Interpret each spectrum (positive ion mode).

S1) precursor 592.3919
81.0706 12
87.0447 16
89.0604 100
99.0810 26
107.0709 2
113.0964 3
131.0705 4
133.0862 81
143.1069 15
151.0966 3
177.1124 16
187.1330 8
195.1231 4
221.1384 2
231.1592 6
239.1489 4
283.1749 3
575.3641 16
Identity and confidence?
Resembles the [M+NH4]+ spectrum of dodecaethylene glycol (OCCOCCOCCOCCOCCOCCOCCOCCOCCOCCOCCOCCO, m/z 564.3590); the precursor differs by +C2H4. So [M+NH4]+ of C26H54O13. The formula is firmer than the structure. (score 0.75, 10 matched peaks). Retention 3.6 min.
Fragment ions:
  87.0447: C4H7O2+
  89.0604: C4H9O2+
  131.0705: C6H11O3+
  133.0862: C6H13O3+
  177.1124: C8H17O4+
  221.1384: C10H21O5+
  575.3641: C26H55O13+

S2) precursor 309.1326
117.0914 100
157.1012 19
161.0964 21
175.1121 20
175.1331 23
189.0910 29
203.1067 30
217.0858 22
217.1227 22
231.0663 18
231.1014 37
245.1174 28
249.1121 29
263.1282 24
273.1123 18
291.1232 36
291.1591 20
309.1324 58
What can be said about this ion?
Not annotated. Retention 3.7 min.

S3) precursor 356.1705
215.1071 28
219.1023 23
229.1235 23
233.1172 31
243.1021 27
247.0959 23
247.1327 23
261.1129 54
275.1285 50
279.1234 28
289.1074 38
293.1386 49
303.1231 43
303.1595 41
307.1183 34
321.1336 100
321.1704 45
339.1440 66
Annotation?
Likely formula C17H22O7 ([M+NH4]+, ion C17H26NO7+). (p = 0.96). Retention 3.7 min.
Fragment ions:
  215.1071: C14H15O2+
  219.1023: C13H15O3+
  229.1235: C15H17O2+
  233.1172: C14H17O3+
  243.1021: C15H15O3+
  247.1327: C15H19O3+
  261.1129: C15H17O4+
  275.1285: C16H19O4+
  279.1234: C15H19O5+
  289.1074: C16H17O5+
  293.1386: C16H21O5+
  303.1231: C17H19O5+
  307.1183: C16H19O6+
  321.1336: C17H21O6+
  339.1440: C17H23O7+

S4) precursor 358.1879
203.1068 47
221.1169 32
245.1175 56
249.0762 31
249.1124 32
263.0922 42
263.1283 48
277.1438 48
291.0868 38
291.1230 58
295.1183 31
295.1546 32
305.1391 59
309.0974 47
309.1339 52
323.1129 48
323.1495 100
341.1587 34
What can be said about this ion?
Likely formula C17H24O7 ([M+NH4]+, ion C17H28NO7+). (p = 0.95). Retention 3.8 min.
Fragment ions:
  245.1175: C15H17O3+
  249.1124: C14H17O4+
  263.0922: C14H15O5+
  263.1283: C15H19O4+
  277.1438: C16H21O4+
  291.1230: C16H19O5+
  295.1183: C15H19O6+
  295.1546: C16H23O5+
  305.1391: C17H21O5+
  309.1339: C16H21O6+
  323.1495: C17H23O6+

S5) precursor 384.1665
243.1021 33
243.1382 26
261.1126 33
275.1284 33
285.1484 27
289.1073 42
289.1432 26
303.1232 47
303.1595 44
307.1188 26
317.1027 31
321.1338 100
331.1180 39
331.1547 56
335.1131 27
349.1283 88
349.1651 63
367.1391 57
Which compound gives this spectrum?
Likely formula C18H22O8 ([M+NH4]+, ion C18H26NO8+). (p = 0.95). Retention 3.6 min.
Fragment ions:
  243.1021: C15H15O3+
  243.1382: C16H19O2+
  261.1126: C15H17O4+
  275.1284: C16H19O4+
  289.1073: C16H17O5+
  289.1432: C17H21O4+
  303.1232: C17H19O5+
  307.1188: C16H19O6+
  317.1027: C17H17O6+
  321.1338: C17H21O6+
  331.1180: C18H19O6+
  335.1131: C17H19O7+
  349.1283: C18H21O7+
  367.1391: C18H23O8+

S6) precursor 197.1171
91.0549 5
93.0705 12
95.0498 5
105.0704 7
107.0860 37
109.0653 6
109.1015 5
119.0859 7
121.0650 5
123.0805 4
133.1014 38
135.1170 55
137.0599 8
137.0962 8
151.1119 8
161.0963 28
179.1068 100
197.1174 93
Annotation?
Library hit: Loliolide; C11H16O3; [M+H]+; CC1(C)CC(O)CC2(C)OC(=O)C=C12. Retention 3.6 min.
Fragment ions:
  91.0549: C7H7+
  93.0705: C7H9+
  95.0498: C6H7O+
  105.0704: C8H9+
  107.0860: C8H11+
  109.0653: C7H9O+
  109.1015: C8H13+
  119.0859: C9H11+
  121.0650: C8H9O+
  123.0805: C8H11O+
  133.1014: C10H13+
  135.1170: C10H15+
  137.0599: C8H9O2+
  137.0962: C9H13O+
  151.1119: C10H15O+
  161.0963: C11H13O+
  179.1068: C11H15O2+
  197.1174: precursor

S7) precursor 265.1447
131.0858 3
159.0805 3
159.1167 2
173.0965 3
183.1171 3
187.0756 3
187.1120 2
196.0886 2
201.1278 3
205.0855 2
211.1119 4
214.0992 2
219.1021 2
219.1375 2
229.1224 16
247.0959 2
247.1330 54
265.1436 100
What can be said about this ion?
The ion is C15H21O4+. (p = 0.94). Retention 3.5 min.
Fragment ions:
  131.0858: C10H11+
  159.0805: C11H11O+
  173.0965: C12H13O+
  183.1171: C14H15+
  187.0756: C12H11O2+
  201.1278: C14H17O+
  211.1119: C15H15O+
  219.1021: C13H15O3+
  229.1224: C15H17O2+
  247.1330: C15H19O3+
  265.1436: precursor

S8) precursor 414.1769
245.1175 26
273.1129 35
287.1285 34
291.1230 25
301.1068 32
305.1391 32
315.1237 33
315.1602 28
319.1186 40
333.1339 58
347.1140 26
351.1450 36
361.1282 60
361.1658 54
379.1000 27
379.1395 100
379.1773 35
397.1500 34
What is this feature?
Likely formula C19H24O9 ([M+NH4]+, ion C19H28NO9+). (p = 0.94). Retention 3.5 min.
Fragment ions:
  245.1175: C15H17O3+
  273.1129: C16H17O4+
  287.1285: C17H19O4+
  291.1230: C16H19O5+
  301.1068: C17H17O5+
  305.1391: C17H21O5+
  315.1237: C18H19O5+
  319.1186: C17H19O6+
  333.1339: C18H21O6+
  347.1140: C18H19O7+
  351.1450: C18H23O7+
  361.1282: C19H21O7+
  379.1395: C19H23O8+
  397.1500: C19H25O9+

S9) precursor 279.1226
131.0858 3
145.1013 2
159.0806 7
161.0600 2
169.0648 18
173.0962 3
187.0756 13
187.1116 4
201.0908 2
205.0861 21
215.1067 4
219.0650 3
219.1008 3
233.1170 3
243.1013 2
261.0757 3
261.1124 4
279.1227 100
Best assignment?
The ion is C15H19O5+. (p = 1.00). Retention 3.6 min.
Fragment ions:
  131.0858: C10H11+
  145.1013: C11H13+
  159.0806: C11H11O+
  161.0600: C10H9O2+
  169.0648: C12H9O+
  173.0962: C12H13O+
  187.0756: C12H11O2+
  187.1116: C13H15O+
  201.0908: C13H13O2+
  205.0861: C12H13O3+
  215.1067: C14H15O2+
  219.0650: C12H11O4+
  233.1170: C14H17O3+
  243.1013: C15H15O3+
  261.1124: C15H17O4+
  279.1227: precursor

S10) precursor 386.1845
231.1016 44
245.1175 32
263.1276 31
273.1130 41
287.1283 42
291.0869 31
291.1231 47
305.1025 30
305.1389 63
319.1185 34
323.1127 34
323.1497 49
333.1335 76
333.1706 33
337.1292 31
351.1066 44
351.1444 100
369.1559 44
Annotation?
Unknown. Retention 3.5 min.

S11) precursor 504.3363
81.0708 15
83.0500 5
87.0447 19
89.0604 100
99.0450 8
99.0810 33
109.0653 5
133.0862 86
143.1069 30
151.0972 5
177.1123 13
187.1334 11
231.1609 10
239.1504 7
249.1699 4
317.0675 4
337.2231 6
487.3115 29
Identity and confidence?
Likely formula C22H46O11 ([M+NH4]+, ion C22H50NO11+). Class: Organooxygen compounds. (p = 0.97). Retention 3.5 min.
Fragment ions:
  81.0708: C6H9+
  83.0500: C5H7O+
  87.0447: C4H7O2+
  89.0604: C4H9O2+
  99.0450: C5H7O2+
  99.0810: C6H11O+
  109.0653: C7H9O+
  133.0862: C6H13O3+
  143.1069: C8H15O2+
  151.0972: C6H15O4+
  177.1123: C8H17O4+
  187.1334: C10H19O3+
  231.1609: C12H23O4+
  239.1504: C10H23O6+
  249.1699: C12H25O5+
  487.3115: C22H47O11+

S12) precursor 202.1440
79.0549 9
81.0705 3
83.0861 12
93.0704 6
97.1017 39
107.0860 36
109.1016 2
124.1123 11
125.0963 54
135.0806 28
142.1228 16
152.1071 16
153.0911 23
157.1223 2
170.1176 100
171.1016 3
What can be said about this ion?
The ion is C10H20NO3+. Class: Fatty Acyls. (p = 1.00). Retention 3.8 min.
Fragment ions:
  79.0549: C6H7+
  83.0861: C6H11+
  93.0704: C7H9+
  97.1017: C7H13+
  107.0860: C8H11+
  124.1123: C8H14N+
  125.0963: C8H13O+
  135.0806: C9H11O+
  142.1228: C8H16NO+
  152.1071: C9H14NO+
  153.0911: C9H13O2+
  170.1176: C9H16NO2+

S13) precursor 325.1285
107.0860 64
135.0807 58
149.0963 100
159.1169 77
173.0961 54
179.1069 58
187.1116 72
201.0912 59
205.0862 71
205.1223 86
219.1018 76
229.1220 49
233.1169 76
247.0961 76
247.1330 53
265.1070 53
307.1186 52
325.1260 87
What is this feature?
Unknown. Retention 3.7 min.

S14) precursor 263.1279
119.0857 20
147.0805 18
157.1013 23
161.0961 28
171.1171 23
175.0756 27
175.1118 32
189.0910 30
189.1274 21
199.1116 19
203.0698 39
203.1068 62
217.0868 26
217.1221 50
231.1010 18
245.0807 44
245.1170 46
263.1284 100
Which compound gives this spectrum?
The ion is C15H19O4+. (p = 1.00). Retention 3.9 min.
Fragment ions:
  119.0857: C9H11+
  147.0805: C10H11O+
  157.1013: C12H13+
  161.0961: C11H13O+
  171.1171: C13H15+
  175.0756: C11H11O2+
  175.1118: C12H15O+
  189.0910: C12H13O2+
  189.1274: C13H17O+
  199.1116: C14H15O+
  203.1068: C13H15O2+
  217.0868: C13H13O3+
  217.1221: C14H17O2+
  245.1170: C15H17O3+
  263.1284: precursor

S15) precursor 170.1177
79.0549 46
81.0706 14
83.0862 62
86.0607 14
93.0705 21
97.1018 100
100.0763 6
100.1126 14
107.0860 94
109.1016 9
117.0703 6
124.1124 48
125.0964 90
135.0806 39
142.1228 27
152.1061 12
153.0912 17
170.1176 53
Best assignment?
The ion is C9H16NO2+. May be an in-source fragment. (p = 1.00). Retention 3.8 min.
Fragment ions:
  79.0549: C6H7+
  81.0706: C6H9+
  83.0862: C6H11+
  86.0607: C4H8NO+
  93.0705: C7H9+
  97.1018: C7H13+
  100.0763: C5H10NO+
  100.1126: C6H14N+
  107.0860: C8H11+
  109.1016: C8H13+
  117.0703: C9H9+
  124.1124: C8H14N+
  125.0964: C8H13O+
  135.0806: C9H11O+
  142.1228: C8H16NO+
  153.0912: C9H13O2+
  170.1176: precursor

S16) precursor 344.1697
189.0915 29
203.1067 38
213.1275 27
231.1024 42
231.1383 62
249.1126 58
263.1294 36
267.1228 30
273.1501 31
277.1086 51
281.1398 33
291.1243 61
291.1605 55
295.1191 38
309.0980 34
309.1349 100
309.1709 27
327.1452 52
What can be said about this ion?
Likely formula C16H22O7 ([M+NH4]+, ion C16H26NO7+). (p = 0.97). Retention 3.6 min.
Fragment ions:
  189.0915: C12H13O2+
  203.1067: C13H15O2+
  213.1275: C15H17O+
  231.1024: C14H15O3+
  231.1383: C15H19O2+
  249.1126: C14H17O4+
  263.1294: C15H19O4+
  267.1228: C14H19O5+
  277.1086: C15H17O5+
  281.1398: C15H21O5+
  291.1243: C16H19O5+
  295.1191: C15H19O6+
  309.1349: C16H21O6+
  327.1452: C16H23O7+

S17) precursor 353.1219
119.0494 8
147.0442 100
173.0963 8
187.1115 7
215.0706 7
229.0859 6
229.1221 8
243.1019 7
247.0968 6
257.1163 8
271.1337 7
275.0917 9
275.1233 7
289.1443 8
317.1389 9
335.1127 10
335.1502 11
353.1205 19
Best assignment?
The ion is C17H21O8+. (p = 0.91). Retention 3.5 min.
Fragment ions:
  119.0494: C8H7O+
  147.0442: C9H7O2+
  173.0963: C12H13O+
  215.0706: C13H11O3+
  229.0859: C14H13O3+
  229.1221: C15H17O2+
  243.1019: C15H15O3+
  247.0968: C14H15O4+
  275.0917: C15H15O5+
  335.1127: C17H19O7+
  353.1205: precursor

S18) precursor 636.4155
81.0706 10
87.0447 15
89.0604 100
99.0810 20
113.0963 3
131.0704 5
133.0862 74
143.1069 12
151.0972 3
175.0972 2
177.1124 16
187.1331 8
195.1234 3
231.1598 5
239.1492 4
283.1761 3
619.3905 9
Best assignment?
Likely formula C28H58O14 ([M+NH4]+, ion C28H62NO14+). (p = 0.99). Retention 3.6 min.
Fragment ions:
  81.0706: C6H9+
  87.0447: C4H7O2+
  89.0604: C4H9O2+
  99.0810: C6H11O+
  131.0704: C6H11O3+
  133.0862: C6H13O3+
  143.1069: C8H15O2+
  177.1124: C8H17O4+
  187.1331: C10H19O3+
  231.1598: C12H23O4+
  619.3905: C28H59O14+

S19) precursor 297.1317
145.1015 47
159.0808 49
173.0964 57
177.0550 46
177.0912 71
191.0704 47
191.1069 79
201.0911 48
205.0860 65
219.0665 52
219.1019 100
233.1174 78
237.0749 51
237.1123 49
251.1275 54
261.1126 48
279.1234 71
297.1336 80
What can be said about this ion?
Likely formula C15H20O6 ([M+H]+, ion C15H21O6+). (p = 0.91). Retention 3.6 min.
Fragment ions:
  145.1015: C11H13+
  159.0808: C11H11O+
  173.0964: C12H13O+
  177.0550: C10H9O3+
  177.0912: C11H13O2+
  191.0704: C11H11O3+
  191.1069: C12H15O2+
  201.0911: C13H13O2+
  205.0860: C12H13O3+
  219.0665: C12H11O4+
  219.1019: C13H15O3+
  233.1174: C14H17O3+
  237.1123: C13H17O4+
  251.1275: C14H19O4+
  261.1126: C15H17O4+
  279.1234: C15H19O5+
  297.1336: precursor

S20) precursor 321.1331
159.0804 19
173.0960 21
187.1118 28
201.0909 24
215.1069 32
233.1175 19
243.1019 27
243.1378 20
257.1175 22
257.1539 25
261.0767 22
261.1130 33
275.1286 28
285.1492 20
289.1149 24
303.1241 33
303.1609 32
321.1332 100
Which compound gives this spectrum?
The ion is C17H21O6+. (p = 1.00). Retention 3.8 min.
Fragment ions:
  159.0804: C11H11O+
  173.0960: C12H13O+
  187.1118: C13H15O+
  201.0909: C13H13O2+
  215.1069: C14H15O2+
  233.1175: C14H17O3+
  243.1019: C15H15O3+
  243.1378: C16H19O2+
  257.1175: C16H17O3+
  261.0767: C14H13O5+
  261.1130: C15H17O4+
  275.1286: C16H19O4+
  303.1241: C17H19O5+
  321.1332: precursor

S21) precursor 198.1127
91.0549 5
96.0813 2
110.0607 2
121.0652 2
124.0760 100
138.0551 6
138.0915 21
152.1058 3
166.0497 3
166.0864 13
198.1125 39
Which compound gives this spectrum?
Likely formula C10H15NO3 ([M+H]+, ion C10H16NO3+). (p = 0.72). Retention 3.6 min.
Fragment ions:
  91.0549: C7H7+
  124.0760: C7H10NO+
  138.0551: C7H8NO2+
  138.0915: C8H12NO+
  166.0864: C9H12NO2+
  198.1125: precursor

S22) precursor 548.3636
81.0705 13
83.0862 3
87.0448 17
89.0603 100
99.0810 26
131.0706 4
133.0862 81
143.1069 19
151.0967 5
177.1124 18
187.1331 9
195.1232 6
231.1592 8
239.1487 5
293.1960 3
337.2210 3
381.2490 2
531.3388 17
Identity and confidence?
Likely formula C24H50O12 ([M+NH4]+, ion C24H54NO12+). Class: Organooxygen compounds. (p = 0.99). Retention 3.5 min.
Fragment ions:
  81.0705: C6H9+
  87.0448: C4H7O2+
  89.0603: C4H9O2+
  99.0810: C6H11O+
  131.0706: C6H11O3+
  133.0862: C6H13O3+
  143.1069: C8H15O2+
  151.0967: C6H15O4+
  177.1124: C8H17O4+
  187.1331: C10H19O3+
  195.1232: C8H19O5+
  231.1592: C12H23O4+
  239.1487: C10H23O6+
  531.3388: C24H51O12+

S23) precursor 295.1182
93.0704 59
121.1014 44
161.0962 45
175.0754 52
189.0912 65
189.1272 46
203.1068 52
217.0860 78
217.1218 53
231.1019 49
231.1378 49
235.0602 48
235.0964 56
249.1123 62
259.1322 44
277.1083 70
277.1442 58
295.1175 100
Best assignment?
The ion is C15H19O6+. (p = 0.99). Retention 3.5 min.
Fragment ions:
  93.0704: C7H9+
  121.1014: C9H13+
  161.0962: C11H13O+
  175.0754: C11H11O2+
  189.0912: C12H13O2+
  189.1272: C13H17O+
  203.1068: C13H15O2+
  217.0860: C13H13O3+
  231.1019: C14H15O3+
  235.0602: C12H11O5+
  235.0964: C13H15O4+
  249.1123: C14H17O4+
  277.1083: C15H17O5+
  295.1175: precursor

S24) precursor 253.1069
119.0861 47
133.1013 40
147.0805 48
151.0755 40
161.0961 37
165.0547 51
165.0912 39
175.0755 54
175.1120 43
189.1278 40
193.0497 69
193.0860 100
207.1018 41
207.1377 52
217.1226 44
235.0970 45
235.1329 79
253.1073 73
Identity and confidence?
The ion is C13H17O5+. (p = 0.99). Retention 3.6 min.
Fragment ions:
  119.0861: C9H11+
  133.1013: C10H13+
  147.0805: C10H11O+
  151.0755: C9H11O2+
  161.0961: C11H13O+
  165.0547: C9H9O3+
  165.0912: C10H13O2+
  175.0755: C11H11O2+
  175.1120: C12H15O+
  193.0497: C10H9O4+
  193.0860: C11H13O3+
  207.1018: C12H15O3+
  235.0970: C13H15O4+
  253.1073: precursor

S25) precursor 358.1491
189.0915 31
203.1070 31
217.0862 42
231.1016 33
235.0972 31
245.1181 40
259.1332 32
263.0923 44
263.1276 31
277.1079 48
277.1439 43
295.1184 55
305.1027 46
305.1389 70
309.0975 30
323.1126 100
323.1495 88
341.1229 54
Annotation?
Likely formula C16H20O8 ([M+NH4]+, ion C16H24NO8+). (p = 0.98). Retention 3.4 min.
Fragment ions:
  189.0915: C12H13O2+
  203.1070: C13H15O2+
  217.0862: C13H13O3+
  231.1016: C14H15O3+
  235.0972: C13H15O4+
  245.1181: C15H17O3+
  263.0923: C14H15O5+
  263.1276: C15H19O4+
  277.1079: C15H17O5+
  295.1184: C15H19O6+
  305.1027: C16H17O6+
  309.0975: C15H17O7+
  323.1126: C16H19O7+
  341.1229: C16H21O8+

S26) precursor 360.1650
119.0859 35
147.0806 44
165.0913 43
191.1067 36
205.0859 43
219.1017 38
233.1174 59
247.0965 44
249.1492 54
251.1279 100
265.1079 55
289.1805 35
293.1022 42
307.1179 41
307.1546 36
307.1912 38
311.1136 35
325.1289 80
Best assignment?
Likely formula C16H22O8 ([M+NH4]+, ion C16H26NO8+). (p = 0.98). Retention 3.6 min.
Fragment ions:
  119.0859: C9H11+
  147.0806: C10H11O+
  165.0913: C10H13O2+
  191.1067: C12H15O2+
  219.1017: C13H15O3+
  233.1174: C14H17O3+
  247.0965: C14H15O4+
  249.1492: C15H21O3+
  251.1279: C14H19O4+
  265.1079: C14H17O5+
  293.1022: C15H17O6+
  307.1179: C16H19O6+
  311.1136: C15H19O7+
  325.1289: C16H21O7+

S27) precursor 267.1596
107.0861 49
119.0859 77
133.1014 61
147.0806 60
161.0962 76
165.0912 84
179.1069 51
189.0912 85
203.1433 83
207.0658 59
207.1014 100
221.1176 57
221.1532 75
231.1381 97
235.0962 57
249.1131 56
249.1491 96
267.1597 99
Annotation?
The ion is C15H23O4+. (p = 1.00). Retention 3.9 min.
Fragment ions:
  107.0861: C8H11+
  119.0859: C9H11+
  133.1014: C10H13+
  147.0806: C10H11O+
  161.0962: C11H13O+
  165.0912: C10H13O2+
  179.1069: C11H15O2+
  189.0912: C12H13O2+
  203.1433: C14H19O+
  207.1014: C12H15O3+
  221.1176: C13H17O3+
  231.1381: C15H19O2+
  249.1491: C15H21O3+
  267.1597: precursor

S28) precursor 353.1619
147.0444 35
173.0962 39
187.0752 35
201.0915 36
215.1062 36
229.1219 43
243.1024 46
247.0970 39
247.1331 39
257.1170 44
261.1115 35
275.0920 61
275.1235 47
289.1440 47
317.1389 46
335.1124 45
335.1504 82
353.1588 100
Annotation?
Likely formula C18H24O7 ([M+H]+, ion C18H25O7+). (p = 0.92). Retention 3.6 min.
Fragment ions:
  147.0444: C9H7O2+
  173.0962: C12H13O+
  187.0752: C12H11O2+
  201.0915: C13H13O2+
  243.1024: C15H15O3+
  247.0970: C14H15O4+
  247.1331: C15H19O3+
  257.1170: C16H17O3+
  275.0920: C15H15O5+
  289.1440: C17H21O4+
  317.1389: C18H21O5+
  335.1504: C18H23O6+
  353.1588: precursor

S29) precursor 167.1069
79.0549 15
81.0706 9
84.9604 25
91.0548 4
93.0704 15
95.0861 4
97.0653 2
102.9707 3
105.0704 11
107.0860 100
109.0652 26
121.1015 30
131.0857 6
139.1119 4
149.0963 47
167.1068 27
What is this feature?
The ion is C10H15O2+. May be an in-source fragment. (p = 1.00). Retention 3.5 min.
Fragment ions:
  79.0549: C6H7+
  81.0706: C6H9+
  93.0704: C7H9+
  105.0704: C8H9+
  107.0860: C8H11+
  109.0652: C7H9O+
  121.1015: C9H13+
  131.0857: C10H11+
  139.1119: C9H15O+
  149.0963: C10H13O+
  167.1068: precursor

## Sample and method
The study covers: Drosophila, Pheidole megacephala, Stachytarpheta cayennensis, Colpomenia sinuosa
Acquired on: Q Exactive
Method: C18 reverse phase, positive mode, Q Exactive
Extract: methanol (100%)
Latitude and longitude as deposited: 21.62 N, 158.02 W
Material: seawater dissolved organic matter
Project: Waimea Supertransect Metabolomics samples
